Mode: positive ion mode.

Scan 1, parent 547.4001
113.1295 (0.07)
193.0107 (0.19) C9H5O5+
305.1366 (1.00) C17H21O5+
306.1038 (0.07)
306.1410 (0.15)
307.1517 (0.08) C17H23O5+
323.1466 (0.20) C17H23O6+
346.1752 (0.08)
390.0503 (0.06)
545.4040 (0.06)
Call: C33H55O6+; most likely C33H54O6 as [M+H]+. No structure assigned. Likely class: Benzene and substituted derivatives. Estimated probability 0.90. Observed at 7.2 min.
Candidates for C33H54O6 [M+H]+, with the chance of each: Tris(2-ethylhexyl)trimellitate, CCCCC(CC)COC(=O)c1ccc(C(=O)OCC(CC)CCCC)c(C(=O)OCC(CC)CCCC)c1, p=0.30; trioctyl benzene-1,2,4-tricarboxylate, CCCCCCCCOC(=O)c1ccc(C(=O)OCCCCCCCC)c(C(=O)OCCCCCCCC)c1, p=0.17; tris(2-methylheptyl) benzene-1,2,4-tricarboxylate, CCCCCC(C)COC(=O)c1ccc(C(=O)OCC(C)CCCCC)c(C(=O)OCC(C)CCCCC)c1, p=0.13; CCCCCC(C)COC(=O)c1ccc(C(=O)OCCC(C)CCCC)c(C(=O)OCCCCC(C)CC)c1, p=0.04; none of these, p=0.36

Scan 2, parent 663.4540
327.0775 (0.04)
383.1440 (0.08)
439.2014 (0.13) C26H32O4P+
495.2670 (0.33) C30H40O4P+ (loss of C12H24)
496.2689 (0.08)
551.3276 (0.37) C34H48O4P+ (loss of C8H16)
552.3319 (0.16)
607.3925 (0.52) C38H56O4P+ (loss of C4H8)
608.3965 (0.23)
663.4544 (1.00) C42H64O4P+ precursor
Call: Tris(2,4-di-tert-butylphenyl)phosphate, C42H63O4P, [M+H]+, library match (level 2). SMILES CC(C)(C)c1ccc(OP(=O)(Oc2ccc(C(C)(C)C)cc2C(C)(C)C)Oc2ccc(C(C)(C)C)cc2C(C)(C)C)c(C(C)(C)C)c1. Observed at 6.3 min.

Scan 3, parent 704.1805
117.0943 (0.14)
135.0963 (0.09) C7H13F2+
137.1051 (0.08) C8H13N2+
261.1584 (0.08)
277.1449 (0.08)
365.1372 (1.00)
366.1351 (0.19)
367.1500 (0.07)
409.0573 (0.08)
582.2641 (0.08) C29H34F2N7O4+ (loss of C2BrF)
Call: Ion C31H34BrF3N7O4+; neutral C31H33BrF3N7O4, RDBE 17; structure open. Observed at 5.1 min.

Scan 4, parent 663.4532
337.1086 (0.06)
383.1383 (0.06) C22H24O4P+
439.2011 (0.11) C26H32O4P+
495.2674 (0.27) C30H40O4P+ (loss of C12H24)
496.2693 (0.12)
551.3332 (0.23)
552.3314 (0.23)
607.3925 (0.46) C38H56O4P+ (loss of C4H8)
608.3912 (0.30)
663.4539 (1.00) C42H64O4P+ precursor
Call: The ion is C42H64O4P+. Likely class: Organic phosphoric acids and derivatives. Estimated probability 0.99. Observed at 6.3 min.

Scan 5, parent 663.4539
383.1537 (0.08)
439.2004 (0.11) C26H32O4P+
495.2656 (0.33) C30H40O4P+ (loss of C12H24)
496.2698 (0.16)
551.3289 (0.62) C34H48O4P+ (loss of C8H16)
552.3334 (0.18)
607.3882 (0.65) C38H56O4P+ (loss of C4H8)
608.3914 (0.21)
609.3995 (0.08) C38H58O4P+ (loss of C4H6)
663.4525 (1.00) C42H64O4P+ precursor
Call: Formula C42H63O4P, ion [M+H]+. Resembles Tris(2,4-di-tert-butylphenyl)phosphate (CC(C)(C)c1ccc(OP(=O)(Oc2ccc(C(C)(C)C)cc2C(C)(C)C)Oc2ccc(C(C)(C)C)cc2C(C)(C)C)c(C(C)(C)C)c1) but not peak for peak; possibly an isomer. (Organic acids and derivatives > Organic phosphoric acids and derivatives). Observed at 6.3 min.

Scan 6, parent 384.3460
83.0817 (0.08)
148.0329 (0.07)
156.1318 (0.08)
197.1935 (0.10)
202.8609 (0.07)
338.3424 (1.00) C22H44NO+ (loss of CH2O2)
339.3435 (0.28)
340.3411 (0.08)
347.2820 (0.07)
357.9483 (0.09)
Call: The ion is C23H46NO3+. Estimated probability 0.91. Observed at 5.5 min.

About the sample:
Acquired on: maXis
Run type: blank
Dataset: DrugMetabolism
Keywords: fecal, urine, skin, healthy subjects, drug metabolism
